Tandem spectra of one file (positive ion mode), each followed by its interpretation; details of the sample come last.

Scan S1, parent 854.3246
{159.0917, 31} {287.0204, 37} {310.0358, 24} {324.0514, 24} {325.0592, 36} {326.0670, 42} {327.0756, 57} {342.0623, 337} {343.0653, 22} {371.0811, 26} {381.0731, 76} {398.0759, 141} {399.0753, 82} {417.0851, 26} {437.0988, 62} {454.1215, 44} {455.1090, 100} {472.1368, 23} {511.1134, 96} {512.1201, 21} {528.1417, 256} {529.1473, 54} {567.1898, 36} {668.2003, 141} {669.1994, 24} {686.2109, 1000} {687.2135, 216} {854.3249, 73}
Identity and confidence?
Not annotated. It comes off at 5.2 min.

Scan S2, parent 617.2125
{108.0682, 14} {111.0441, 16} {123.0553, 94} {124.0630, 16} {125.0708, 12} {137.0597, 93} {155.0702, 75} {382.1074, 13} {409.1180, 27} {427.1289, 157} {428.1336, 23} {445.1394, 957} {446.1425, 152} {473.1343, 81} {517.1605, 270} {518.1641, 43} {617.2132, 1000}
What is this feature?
Assigned ions: 517.1605 C28H25N2O8+, 445.1394 C25H21N2O6+, 427.1289 C25H19N2O5+. C33H33N2O10+; most likely C33H32N2O10 as [M+H]+. No structure assigned. Likely class: Naphthacenes. (p = 0.98). It comes off at 4.6 min.
Ranked candidates for C33H32N2O10 [M+H]+: Kosinostatin, CC(=O)C1(O)C(O)CC(OC2c3cc4c(c(O)c3C3CC2(C)OC32C=C3CCN=C3N2)C(=O)c2cccc(O)c2C4=O)OC1C, p=0.30; other, p=0.70

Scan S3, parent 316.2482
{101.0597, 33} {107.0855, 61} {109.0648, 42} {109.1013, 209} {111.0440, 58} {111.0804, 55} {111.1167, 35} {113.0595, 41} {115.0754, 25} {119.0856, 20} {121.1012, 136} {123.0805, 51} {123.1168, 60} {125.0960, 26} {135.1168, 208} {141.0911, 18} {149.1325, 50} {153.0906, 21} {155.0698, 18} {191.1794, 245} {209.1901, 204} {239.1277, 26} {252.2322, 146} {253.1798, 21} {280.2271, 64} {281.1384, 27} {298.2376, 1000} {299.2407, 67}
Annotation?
Fragment formulas: 298.2376 C17H32NO3+, 191.1794 C14H23+. The ion is C17H34NO4+. (p = 1.00). It comes off at 5.7 min.

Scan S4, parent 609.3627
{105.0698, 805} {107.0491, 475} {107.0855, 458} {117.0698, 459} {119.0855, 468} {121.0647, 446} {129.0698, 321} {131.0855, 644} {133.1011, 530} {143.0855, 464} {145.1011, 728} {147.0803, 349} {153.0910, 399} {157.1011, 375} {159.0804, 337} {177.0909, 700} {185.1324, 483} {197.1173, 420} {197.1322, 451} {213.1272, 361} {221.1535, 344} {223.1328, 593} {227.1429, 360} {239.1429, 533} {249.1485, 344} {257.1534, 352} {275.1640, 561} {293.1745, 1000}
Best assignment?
Fragment formulas: 293.1745 C17H25O4+, 223.1328 C13H19O3+, 177.0909 C11H13O2+, 145.1011 C11H13+, 131.0855 C10H11+, 105.0698 C8H9+. The ion is C33H53O10+. (p = 0.96). It comes off at 4.9 min.

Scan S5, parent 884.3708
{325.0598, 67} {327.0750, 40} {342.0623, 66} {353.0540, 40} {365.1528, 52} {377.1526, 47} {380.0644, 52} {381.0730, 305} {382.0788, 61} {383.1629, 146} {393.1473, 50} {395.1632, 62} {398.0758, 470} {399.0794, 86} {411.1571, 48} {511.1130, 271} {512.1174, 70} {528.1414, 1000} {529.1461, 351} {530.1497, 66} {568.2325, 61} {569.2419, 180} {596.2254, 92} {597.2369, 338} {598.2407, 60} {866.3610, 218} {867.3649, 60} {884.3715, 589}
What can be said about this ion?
Unknown. It comes off at 5.0 min.

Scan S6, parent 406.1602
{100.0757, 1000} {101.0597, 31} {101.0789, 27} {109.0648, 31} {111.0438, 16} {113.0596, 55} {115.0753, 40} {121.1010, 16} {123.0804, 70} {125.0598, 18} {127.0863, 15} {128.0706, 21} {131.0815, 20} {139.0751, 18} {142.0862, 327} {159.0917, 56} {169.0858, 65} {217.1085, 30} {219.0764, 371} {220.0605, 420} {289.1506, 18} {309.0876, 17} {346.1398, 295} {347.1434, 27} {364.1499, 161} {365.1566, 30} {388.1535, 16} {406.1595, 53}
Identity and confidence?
Peaks explained: 220.0605 C11H10NO4+, 219.0764 C11H11N2O3+, 100.0757 C5H10NO+. C19H24N3O7+; most likely C19H23N3O7 as [M+H]+. No structure assigned. Likely class: Carboxylic acids and derivatives. (p = 0.95). It comes off at 4.7 min.
Ranked candidates for C19H23N3O7 [M+H]+: CC(=O)N(O)CCCCC(NC(=O)c1nc(-c2ccccc2O)oc1C)C(=O)O (in silico), p=0.15; COC(=O)C(CCCCN(O)C=O)NC(=O)c1nc(-c2ccccc2O)oc1C, p=0.07; COc1cc(C(=O)NC(CCCCN(O)C(C)=O)C(=O)O)nc2c(O)cccc12 (in silico), p=0.04; other, p=0.74

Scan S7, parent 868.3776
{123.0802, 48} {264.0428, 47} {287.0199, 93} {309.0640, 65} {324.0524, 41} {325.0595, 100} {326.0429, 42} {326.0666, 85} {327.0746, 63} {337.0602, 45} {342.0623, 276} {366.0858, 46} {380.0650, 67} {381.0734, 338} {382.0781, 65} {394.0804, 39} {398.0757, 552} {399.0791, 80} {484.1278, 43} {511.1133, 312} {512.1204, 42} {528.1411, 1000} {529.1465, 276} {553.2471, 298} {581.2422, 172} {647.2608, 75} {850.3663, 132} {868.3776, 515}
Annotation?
No confident match or formula. It comes off at 6.5 min.

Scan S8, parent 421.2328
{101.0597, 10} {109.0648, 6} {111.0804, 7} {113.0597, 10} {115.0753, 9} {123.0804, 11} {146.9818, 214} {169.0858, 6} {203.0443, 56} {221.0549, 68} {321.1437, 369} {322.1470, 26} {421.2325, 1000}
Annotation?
Assigned ions: 321.1437 C12H27NaO6P+, 221.0549 C6H15NaO5P+, 203.0443 C6H13NaO4P+, 146.9818 C2H5NaO4P+. C18H39NaO7P+; most likely C18H39O7P as [M+Na]+. No structure assigned. Likely class: Organic phosphoric acids and derivatives. (p = 0.99). It comes off at 7.5 min.
Ranked candidates for C18H39O7P [M+Na]+: Tri(butoxyethyl)phosphate, CCCCOCCOP(=O)(OCCOCCCC)OCCOCCCC, p=0.17; other, p=0.83

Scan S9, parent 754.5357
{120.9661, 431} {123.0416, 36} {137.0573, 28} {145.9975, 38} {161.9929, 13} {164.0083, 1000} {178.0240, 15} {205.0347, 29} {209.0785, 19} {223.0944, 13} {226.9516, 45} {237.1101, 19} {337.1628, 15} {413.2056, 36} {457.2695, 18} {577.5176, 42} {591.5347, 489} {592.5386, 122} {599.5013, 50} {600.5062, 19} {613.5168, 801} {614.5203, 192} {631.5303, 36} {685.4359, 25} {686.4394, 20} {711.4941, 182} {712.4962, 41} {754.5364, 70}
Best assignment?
Peaks explained: 711.4941 C38H73NaO8P+, 613.5168 C38H70NaO4+, 164.0083 C2H8NNaO4P+. C40H78NNaO8P+; most likely C40H78NO8P as [M+Na]+. No structure assigned. Likely class: Glycerophospholipids. (p = 0.96). It comes off at 10.7 min.

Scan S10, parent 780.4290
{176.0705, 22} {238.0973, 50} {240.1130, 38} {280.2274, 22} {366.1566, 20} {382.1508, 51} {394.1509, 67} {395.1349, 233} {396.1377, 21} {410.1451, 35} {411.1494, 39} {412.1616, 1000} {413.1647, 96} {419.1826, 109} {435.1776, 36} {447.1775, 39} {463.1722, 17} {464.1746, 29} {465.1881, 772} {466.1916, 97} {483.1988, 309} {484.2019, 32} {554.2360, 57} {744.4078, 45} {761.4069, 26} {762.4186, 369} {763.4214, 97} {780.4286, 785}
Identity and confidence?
Not annotated. It comes off at 4.7 min.

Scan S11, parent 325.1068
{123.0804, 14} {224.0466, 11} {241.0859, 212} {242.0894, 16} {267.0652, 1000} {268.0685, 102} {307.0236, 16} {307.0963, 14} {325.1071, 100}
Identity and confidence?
C19H17O5+; most likely C19H16O5 as [M+H]+. No structure assigned. (p = 0.95). It comes off at 5.0 min.
Ranked candidates for C19H16O5 [M+H]+: CC(=O)CC1=Cc2cccc3c4c(cc(c23)O1)OC(C)(O)CC4=O, p=0.10; other, p=0.90

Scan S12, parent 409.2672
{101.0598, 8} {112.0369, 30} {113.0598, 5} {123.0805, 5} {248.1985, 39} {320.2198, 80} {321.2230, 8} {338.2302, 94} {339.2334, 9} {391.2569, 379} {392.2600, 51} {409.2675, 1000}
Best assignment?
Assigned ions: 391.2569 C20H36N2NaO4+, 338.2302 C17H33NNaO4+, 320.2198 C17H31NNaO3+. C20H38N2NaO5+; most likely C20H38N2O5 as [M+Na]+. No structure assigned. Likely class: Carboxylic acids and derivatives. (p = 0.96). It comes off at 5.2 min.

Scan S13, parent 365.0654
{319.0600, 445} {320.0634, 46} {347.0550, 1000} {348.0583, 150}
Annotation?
Assigned ions: 347.0550 C20H11O6+, 319.0600 C19H11O5+. The ion is C20H13O7+. (p = 0.98). It comes off at 5.4 min.

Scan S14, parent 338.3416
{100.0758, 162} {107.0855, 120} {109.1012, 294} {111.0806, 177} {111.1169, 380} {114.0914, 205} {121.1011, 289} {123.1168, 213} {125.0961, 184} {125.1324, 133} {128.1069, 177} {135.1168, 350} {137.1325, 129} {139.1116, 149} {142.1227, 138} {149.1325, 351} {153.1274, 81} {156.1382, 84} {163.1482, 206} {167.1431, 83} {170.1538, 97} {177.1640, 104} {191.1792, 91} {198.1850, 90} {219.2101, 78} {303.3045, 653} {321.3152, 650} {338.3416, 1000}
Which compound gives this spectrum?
Peaks explained: 321.3152 C22H41O+, 303.3045 C22H39+, 149.1325 C11H17+, 111.1169 C8H15+. C22H44NO+; most likely C22H43NO as [M+H]+. No structure assigned. Likely class: Fatty Acyls. (p = 0.95). It comes off at 8.9 min.

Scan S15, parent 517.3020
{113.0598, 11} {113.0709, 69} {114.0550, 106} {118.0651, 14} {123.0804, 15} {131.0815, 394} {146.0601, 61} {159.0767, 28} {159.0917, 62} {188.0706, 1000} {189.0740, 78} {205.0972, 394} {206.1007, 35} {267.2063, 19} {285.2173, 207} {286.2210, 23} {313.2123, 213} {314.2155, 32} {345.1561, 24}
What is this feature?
Fragment formulas: 205.0972 C11H13N2O2+, 188.0706 C11H10NO2+. C27H41N4O6+; most likely C27H40N4O6 as [M+H]+. No structure assigned. Likely class: Carboxylic acids and derivatives. (p = 0.99). It comes off at 6.3 min.

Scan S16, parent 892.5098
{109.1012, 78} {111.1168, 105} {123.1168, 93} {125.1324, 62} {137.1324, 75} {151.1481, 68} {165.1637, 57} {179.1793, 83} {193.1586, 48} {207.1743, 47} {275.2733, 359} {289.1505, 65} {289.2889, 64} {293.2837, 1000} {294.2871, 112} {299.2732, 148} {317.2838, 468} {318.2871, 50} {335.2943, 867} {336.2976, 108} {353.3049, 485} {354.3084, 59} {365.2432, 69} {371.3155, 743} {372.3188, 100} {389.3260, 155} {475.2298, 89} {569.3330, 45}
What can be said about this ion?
Peaks explained: 335.2943 C22H39O2+, 293.2837 C20H37O+. Tentative: 3,15,21-tris[[(2R,3R,4S,5S,6R)-3,4,5-trihydroxy-6-(hydroxymethyl)oxan-2-yl]oxy]docosanoic acid (C40H74O20, [M+NH4]+), CC(CCCCCC(CCCCCCCCCCCC(CC(=O)O)OC1OC(CO)C(O)C(O)C1O)OC1OC(CO)C(O)C(O)C1O)OC1OC(CO)C(O)C(O)C1O, or a close isomer. Branching and double-bond position are not determined by this spectrum. (Lipids and lipid-like molecules > Fatty Acyls). It comes off at 4.5 min.

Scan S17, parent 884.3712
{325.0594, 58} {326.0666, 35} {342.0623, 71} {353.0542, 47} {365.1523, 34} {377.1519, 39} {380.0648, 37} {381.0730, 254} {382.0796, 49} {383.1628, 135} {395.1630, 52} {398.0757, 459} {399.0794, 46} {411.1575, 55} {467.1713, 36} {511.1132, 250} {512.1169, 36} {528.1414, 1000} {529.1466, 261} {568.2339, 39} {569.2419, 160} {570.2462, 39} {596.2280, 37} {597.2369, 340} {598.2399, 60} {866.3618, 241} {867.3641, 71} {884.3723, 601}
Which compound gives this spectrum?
Not annotated. It comes off at 4.8 min.

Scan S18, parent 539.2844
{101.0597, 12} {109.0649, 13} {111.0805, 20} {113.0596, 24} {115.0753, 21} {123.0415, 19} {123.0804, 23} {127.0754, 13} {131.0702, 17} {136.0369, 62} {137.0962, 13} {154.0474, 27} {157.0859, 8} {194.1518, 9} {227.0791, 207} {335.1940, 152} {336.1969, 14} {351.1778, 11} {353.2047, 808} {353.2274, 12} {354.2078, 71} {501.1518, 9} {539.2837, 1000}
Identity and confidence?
C27H40N4NaO6+; most likely C27H40N4O6 as [M+Na]+. No structure assigned. Likely class: Carboxylic acids and derivatives. Another ion of the same compound would help confirm this. (p = 0.91). It comes off at 6.3 min.

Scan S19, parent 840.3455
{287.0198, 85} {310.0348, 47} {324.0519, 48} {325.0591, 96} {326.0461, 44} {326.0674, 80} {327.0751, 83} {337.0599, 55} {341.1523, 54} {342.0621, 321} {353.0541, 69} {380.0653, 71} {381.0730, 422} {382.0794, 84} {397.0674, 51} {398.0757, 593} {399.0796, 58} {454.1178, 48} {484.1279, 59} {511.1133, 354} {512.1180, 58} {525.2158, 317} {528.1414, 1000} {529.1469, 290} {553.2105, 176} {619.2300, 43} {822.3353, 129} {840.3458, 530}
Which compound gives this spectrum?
No annotation. It comes off at 5.9 min.

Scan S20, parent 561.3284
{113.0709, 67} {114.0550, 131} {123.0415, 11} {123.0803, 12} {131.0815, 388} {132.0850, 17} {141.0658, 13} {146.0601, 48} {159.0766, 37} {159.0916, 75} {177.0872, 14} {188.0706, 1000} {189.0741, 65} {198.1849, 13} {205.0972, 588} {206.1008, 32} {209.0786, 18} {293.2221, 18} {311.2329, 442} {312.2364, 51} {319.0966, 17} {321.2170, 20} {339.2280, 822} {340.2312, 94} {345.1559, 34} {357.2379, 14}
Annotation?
Fragment formulas: 339.2280 C18H31N2O4+, 188.0706 C11H10NO2+. C29H45N4O7+; most likely C29H44N4O7 as [M+H]+. No structure assigned. (p = 0.98). It comes off at 5.2 min.

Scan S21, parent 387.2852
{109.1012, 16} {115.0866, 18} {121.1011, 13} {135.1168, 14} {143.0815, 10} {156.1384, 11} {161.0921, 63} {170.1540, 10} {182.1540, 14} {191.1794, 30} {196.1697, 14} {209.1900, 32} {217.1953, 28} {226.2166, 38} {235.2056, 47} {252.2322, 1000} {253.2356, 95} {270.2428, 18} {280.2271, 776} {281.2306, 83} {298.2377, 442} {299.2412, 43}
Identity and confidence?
Peaks explained: 298.2377 C17H32NO3+, 280.2271 C17H30NO2+, 252.2322 C16H30NO+, 235.2056 C16H27O+, 161.0921 C6H13N2O3+. C20H39N2O5+; most likely C20H38N2O5 as [M+H]+. No structure assigned. Likely class: Carboxylic acids and derivatives. (p = 0.95). It comes off at 5.4 min.
Ranked candidates for C20H38N2O5 [M+H]+: CCCCCCCCCCCC(O)CC(=O)NC(C)C(=O)NC(C)C(=O)O (in silico), p=0.17; other, p=0.83

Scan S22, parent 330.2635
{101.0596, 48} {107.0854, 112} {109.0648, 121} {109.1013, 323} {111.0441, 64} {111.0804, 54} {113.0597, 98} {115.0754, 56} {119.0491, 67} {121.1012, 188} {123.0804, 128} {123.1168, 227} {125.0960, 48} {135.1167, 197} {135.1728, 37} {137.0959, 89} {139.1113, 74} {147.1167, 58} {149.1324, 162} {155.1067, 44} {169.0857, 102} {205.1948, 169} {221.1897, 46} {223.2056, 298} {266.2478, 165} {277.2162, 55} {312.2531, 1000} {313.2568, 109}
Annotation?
Main product ions: 312.2531 C18H34NO3+, 109.1013 C8H13+. The ion is C18H36NO4+. (p = 0.99). It comes off at 6.1 min.

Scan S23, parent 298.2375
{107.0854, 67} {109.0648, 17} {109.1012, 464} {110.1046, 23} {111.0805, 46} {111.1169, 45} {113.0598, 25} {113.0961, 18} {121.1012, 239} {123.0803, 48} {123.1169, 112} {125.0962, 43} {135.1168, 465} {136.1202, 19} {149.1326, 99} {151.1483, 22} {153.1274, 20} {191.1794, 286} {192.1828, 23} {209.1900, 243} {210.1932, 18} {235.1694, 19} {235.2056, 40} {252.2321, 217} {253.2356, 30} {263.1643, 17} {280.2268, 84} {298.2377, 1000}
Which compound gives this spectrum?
Fragment formulas: 135.1168 C10H15+, 109.1012 C8H13+. The ion is C17H32NO3+. (p = 1.00). It comes off at 5.3 min.

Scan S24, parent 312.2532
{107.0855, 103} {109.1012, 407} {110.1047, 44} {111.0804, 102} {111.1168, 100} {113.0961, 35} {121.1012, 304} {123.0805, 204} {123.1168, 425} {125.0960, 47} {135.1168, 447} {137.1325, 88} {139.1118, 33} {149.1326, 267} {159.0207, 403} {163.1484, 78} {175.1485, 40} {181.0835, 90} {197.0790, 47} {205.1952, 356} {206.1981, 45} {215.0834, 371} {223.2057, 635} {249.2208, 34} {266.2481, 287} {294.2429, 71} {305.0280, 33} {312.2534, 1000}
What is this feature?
Fragment formulas: 223.2057 C15H27O+, 135.1168 C10H15+, 123.1168 C9H15+, 109.1012 C8H13+. The ion is C18H34NO3+. (p = 1.00). It comes off at 5.8 min.

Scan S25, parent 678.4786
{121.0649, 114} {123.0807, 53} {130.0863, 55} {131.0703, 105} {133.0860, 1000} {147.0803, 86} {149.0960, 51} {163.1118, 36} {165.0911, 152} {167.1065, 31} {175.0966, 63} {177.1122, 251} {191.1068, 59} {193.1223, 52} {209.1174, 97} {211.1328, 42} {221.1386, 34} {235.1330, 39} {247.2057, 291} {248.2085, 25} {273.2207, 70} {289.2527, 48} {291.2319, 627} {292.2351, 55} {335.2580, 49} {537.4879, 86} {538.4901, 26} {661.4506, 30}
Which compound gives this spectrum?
Peaks explained: 291.2319 C19H31O2+, 133.0860 C6H13O3+. The ion is C35H68NO11+. Likely class: Phenol ethers. (p = 0.96). It comes off at 7.7 min.

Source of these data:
Sample origin: Streptomyces sp.
Instrument: Q Exactive
Extract: methanol
Medium: ISP-2 agar
Material: culture extract
Time: 14 days
Method: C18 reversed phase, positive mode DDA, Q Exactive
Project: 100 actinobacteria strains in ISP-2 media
